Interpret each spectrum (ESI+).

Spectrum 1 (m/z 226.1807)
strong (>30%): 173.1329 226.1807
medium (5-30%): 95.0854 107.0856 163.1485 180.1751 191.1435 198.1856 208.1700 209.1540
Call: Composition C13H24NO2+; not identified further. Retention time: 1666 s.
Annotated peaks: 226.1807 = C13H24NO2+ (precursor); 209.1540 = C13H21O2+ (NH3 lost); 208.1700 = C13H22NO+ (H2O lost); 198.1856 = C12H24NO+ (CO lost); 191.1435 = C13H19O+ (H2O + NH3 lost); 180.1751 = C12H22N+ (CH2O2 lost); 173.1329 = C13H17+ (2 H2O + NH3 lost); 163.1485 = C12H19+ (CH5NO2 lost); 107.0856 = C8H11+; 95.0854 = C7H11+

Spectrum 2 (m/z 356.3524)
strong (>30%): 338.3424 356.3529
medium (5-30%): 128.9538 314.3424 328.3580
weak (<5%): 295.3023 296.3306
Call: Composition C22H46NO2+; not identified further. Retention time: 1974 s.
Annotated peaks: 356.3529 = C22H46NO2+ (precursor); 338.3424 = C22H44NO+ (H2O lost); 328.3580 = C21H46NO+ (CO lost); 314.3424 = C20H44NO+ (C2H2O lost); 296.3306 = C20H42N+ (C2H4O2 lost)

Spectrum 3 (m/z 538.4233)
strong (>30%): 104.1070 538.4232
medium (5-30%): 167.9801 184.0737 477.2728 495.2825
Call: Ion C28H61NO6P+, likely [M+H]+ of C28H60NO6P; structure open. Retention time: 1961 s.
Annotated peaks: 538.4232 = C28H61NO6P+ (precursor); 184.0737 = C5H15NO4P+; 104.1070 = C5H14NO+

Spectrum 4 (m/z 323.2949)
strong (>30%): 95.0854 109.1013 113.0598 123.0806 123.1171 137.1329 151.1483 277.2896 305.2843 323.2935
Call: Ion C21H39O2+, likely [M+H]+ of C21H38O2; structure open. Retention time: 1645 s.
Annotated peaks: 323.2935 = C21H39O2+ (precursor); 305.2843 = C21H37O+ (H2O lost); 277.2896 = C20H37+ (CH2O2 lost); 151.1483 = C11H19+; 137.1329 = C10H17+; 123.1171 = C9H15+; 123.0806 = C8H11O+; 113.0598 = C6H9O2+; 109.1013 = C8H13+; 95.0854 = C7H11+
Candidates for C21H38O2 [M+H]+, with the chance of each: 3-Hexadecyl-5-methylfuran-2(5H)-one, CCCCCCCCCCCCCCCCC1=CC(C)OC1=O 16%; other 84%

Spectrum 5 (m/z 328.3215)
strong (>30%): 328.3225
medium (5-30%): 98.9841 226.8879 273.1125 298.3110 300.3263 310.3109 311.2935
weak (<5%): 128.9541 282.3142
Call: Composition C20H42NO2+; not identified further. Retention time: 1774 s.
Annotated peaks: 328.3225 = C20H42NO2+ (precursor); 310.3109 = C20H40NO+ (H2O lost); 300.3263 = C19H42NO+ (CO lost); 298.3110 = C19H40NO+ (CH2O lost)
Candidates for C20H41NO2 [M+H]+, with the chance of each: N,N-Dimethylsphingosine, CCCCCCCCCCCCCC=CC(O)C(CO)N(C)C 13%; 2-aminoicosanoic acid, CCCCCCCCCCCCCCCCCCC(N)C(=O)O 8%; NAE 18:0, CCCCCCCCCCCCCCCCCC(=O)NCCO 6%; other 73%

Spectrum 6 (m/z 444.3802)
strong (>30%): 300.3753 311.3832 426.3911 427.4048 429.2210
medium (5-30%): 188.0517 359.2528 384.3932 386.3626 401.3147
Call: Unknown. Retention time: 1663 s.

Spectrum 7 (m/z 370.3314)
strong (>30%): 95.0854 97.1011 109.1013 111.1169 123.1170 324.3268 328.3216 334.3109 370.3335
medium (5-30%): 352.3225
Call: Ion C22H44NO3+, likely [M+H]+ of C22H43NO3; structure open. Retention time: 1989 s.
Annotated peaks: 370.3335 = C22H44NO3+ (precursor); 352.3225 = C22H42NO2+ (H2O lost); 334.3109 = C22H40NO+ (2 H2O lost); 328.3216 = C20H42NO2+ (C2H2O lost); 324.3268 = C21H42NO+ (CH2O2 lost); 123.1170 = C9H15+; 111.1169 = C8H15+; 109.1013 = C8H13+; 97.1011 = C7H13+; 95.0854 = C7H11+

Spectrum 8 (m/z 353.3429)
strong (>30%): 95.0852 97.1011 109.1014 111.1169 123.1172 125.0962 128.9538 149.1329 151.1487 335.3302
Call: Ion C23H45O2+, likely [M+H]+ of C23H44O2; structure open. Retention time: 2046 s.
Annotated peaks: 335.3302 = C23H43O+ (H2O lost); 151.1487 = C11H19+; 149.1329 = C11H17+; 125.0962 = C8H13O+; 123.1172 = C9H15+; 111.1169 = C8H15+; 109.1014 = C8H13+; 97.1011 = C7H13+; 95.0852 = C7H11+

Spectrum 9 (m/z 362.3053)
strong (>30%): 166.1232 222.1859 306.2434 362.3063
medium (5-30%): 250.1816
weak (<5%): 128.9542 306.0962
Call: Composition C23H40NO2+; not identified further. Retention time: 1757 s.
Annotated peaks: 362.3063 = C23H40NO2+ (precursor); 306.2434 = C19H32NO2+ (C4H8 lost); 250.1816 = C15H24NO2+; 222.1859 = C14H24NO+; 166.1232 = C10H16NO+

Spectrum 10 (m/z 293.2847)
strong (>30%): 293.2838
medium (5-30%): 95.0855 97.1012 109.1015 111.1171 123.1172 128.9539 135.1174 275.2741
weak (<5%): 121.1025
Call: Composition C20H37O+; not identified further. Retention time: 1819 s.
Annotated peaks: 293.2838 = C20H37O+ (precursor); 275.2741 = C20H35+ (H2O lost); 135.1174 = C10H15+; 123.1172 = C9H15+; 111.1171 = C8H15+; 109.1015 = C8H13+; 97.1012 = C7H13+; 95.0855 = C7H11+

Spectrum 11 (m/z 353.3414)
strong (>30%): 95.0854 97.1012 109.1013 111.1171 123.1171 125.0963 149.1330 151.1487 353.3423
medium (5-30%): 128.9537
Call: Ion C23H45O2+, likely [M+H]+ of C23H44O2; structure open. Retention time: 1979 s.
Annotated peaks: 353.3423 = C23H45O2+ (precursor); 151.1487 = C11H19+; 149.1330 = C11H17+; 125.0963 = C8H13O+; 123.1171 = C9H15+; 111.1171 = C8H15+; 109.1013 = C8H13+; 97.1012 = C7H13+; 95.0854 = C7H11+

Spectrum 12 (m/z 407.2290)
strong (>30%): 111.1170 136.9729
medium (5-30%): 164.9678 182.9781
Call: Ion C20H39O4S2+, likely [M+H]+ of C20H38O4S2; structure open. Retention time: 1797 s.
Annotated peaks: 182.9781 = C4H7O4S2+; 164.9678 = C4H5O3S2+; 136.9729 = C3H5O2S2+; 111.1170 = C8H15+
Candidates for C20H38O4S2 [M+H]+, with the chance of each: CCCCC(CC)COC(=O)CSSCC(=O)OCC(CC)CCCC 26%; CC(C)CCCCCOC(=O)CSSCC(=O)OCCCCCC(C)C 12%; octyl 2-[(2-octoxy-2-oxoethyl)disulfanyl]acetate, CCCCCCCCOC(=O)CSSCC(=O)OCCCCCCCC 6%; other 56%

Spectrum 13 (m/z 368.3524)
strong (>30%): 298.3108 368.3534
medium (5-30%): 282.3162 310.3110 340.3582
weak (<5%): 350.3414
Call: Composition C23H46NO2+; not identified further. Retention time: 2013 s.
Annotated peaks: 368.3534 = C23H46NO2+ (precursor); 350.3414 = C23H44NO+ (H2O lost); 340.3582 = C22H46NO+ (CO lost); 310.3110 = C20H40NO+ (C3H6O lost); 298.3108 = C19H40NO+ (C4H6O lost); 282.3162 = C19H40N+ (C4H6O2 lost)

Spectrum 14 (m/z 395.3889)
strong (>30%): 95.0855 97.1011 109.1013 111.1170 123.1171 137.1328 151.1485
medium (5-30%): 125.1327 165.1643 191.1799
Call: Ion C26H51O2+, likely [M+H]+ of C26H50O2; structure open. Retention time: 1834 s.
Annotated peaks: 191.1799 = C14H23+; 165.1643 = C12H21+; 151.1485 = C11H19+; 137.1328 = C10H17+; 125.1327 = C9H17+; 123.1171 = C9H15+; 111.1170 = C8H15+; 109.1013 = C8H13+; 97.1011 = C7H13+; 95.0855 = C7H11+

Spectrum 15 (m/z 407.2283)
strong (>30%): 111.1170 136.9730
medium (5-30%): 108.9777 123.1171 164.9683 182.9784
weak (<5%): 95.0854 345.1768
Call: Ion C20H39O4S2+, likely [M+H]+ of C20H38O4S2; structure open. Retention time: 1882 s.
Annotated peaks: 182.9784 = C4H7O4S2+; 164.9683 = C4H5O3S2+; 136.9730 = C3H5O2S2+; 123.1171 = C9H15+; 111.1170 = C8H15+; 108.9777 = C2H5OS2+; 95.0854 = C7H11+
Candidates for C20H38O4S2 [M+H]+, with the chance of each: CCCCC(CC)COC(=O)CSSCC(=O)OCC(CC)CCCC 26%; CC(C)CCCCCOC(=O)CSSCC(=O)OCCCCCC(C)C 12%; octyl 2-[(2-octoxy-2-oxoethyl)disulfanyl]acetate, CCCCCCCCOC(=O)CSSCC(=O)OCCCCCCCC 6%; other 56%

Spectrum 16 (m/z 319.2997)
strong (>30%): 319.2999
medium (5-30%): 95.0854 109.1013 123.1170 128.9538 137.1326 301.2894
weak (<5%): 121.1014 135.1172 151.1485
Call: Composition C22H39O+; not identified further. Retention time: 1917 s.
Annotated peaks: 319.2999 = C22H39O+ (precursor); 301.2894 = C22H37+ (H2O lost); 151.1485 = C11H19+; 137.1326 = C10H17+; 135.1172 = C10H15+; 123.1170 = C9H15+; 121.1014 = C9H13+; 109.1013 = C8H13+; 95.0854 = C7H11+

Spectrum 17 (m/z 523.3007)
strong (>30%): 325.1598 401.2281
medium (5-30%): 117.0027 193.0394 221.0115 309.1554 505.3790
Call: Unknown. Retention time: 1789 s.

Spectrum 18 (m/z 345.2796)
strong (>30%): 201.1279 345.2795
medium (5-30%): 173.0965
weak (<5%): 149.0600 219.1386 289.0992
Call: Composition C23H37O2+; not identified further. Retention time: 1787 s.
Annotated peaks: 345.2795 = C23H37O2+ (precursor); 219.1386 = C14H19O2+; 201.1279 = C14H17O+; 173.0965 = C12H13O+; 149.0600 = C9H9O2+

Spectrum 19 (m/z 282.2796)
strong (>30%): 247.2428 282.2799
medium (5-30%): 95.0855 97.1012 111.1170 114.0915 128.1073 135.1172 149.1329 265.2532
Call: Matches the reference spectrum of FA 18:1 amide: C18H35NO, ion [M+H]+. The chain is known only by its carbons and double bonds. Retention time: 1897 s.
Annotated peaks: 282.2799 = C18H36NO+ (precursor); 265.2532 = C18H33O+ (NH3 lost); 247.2428 = C18H31+ (H2O + NH3 lost); 149.1329 = C11H17+; 135.1172 = C10H15+; 128.1073 = C7H14NO+; 114.0915 = C6H12NO+; 111.1170 = C8H15+; 97.1012 = C7H13+; 95.0855 = C7H11+

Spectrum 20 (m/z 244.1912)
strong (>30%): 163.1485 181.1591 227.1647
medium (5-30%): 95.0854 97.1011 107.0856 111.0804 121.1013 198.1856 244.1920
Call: Composition C13H26NO3+; not identified further. Retention time: 1665 s.
Annotated peaks: 244.1920 = C13H26NO3+ (precursor); 227.1647 = C13H23O3+ (NH3 lost); 198.1856 = C12H24NO+ (CH2O2 lost); 181.1591 = C12H21O+ (CH5NO2 lost); 163.1485 = C12H19+ (CH7NO3 lost); 121.1013 = C9H13+; 111.0804 = C7H11O+; 107.0856 = C8H11+; 97.1011 = C7H13+; 95.0854 = C7H11+

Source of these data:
Source: Homo sapiens
Mass spectrometer: LTQ Orbitrap Velos
Material: Calu-3 2B4 cells
Method: lipidomics, positive mode
Time: 0 hours
Treatment: icMERS-CoV infection
Data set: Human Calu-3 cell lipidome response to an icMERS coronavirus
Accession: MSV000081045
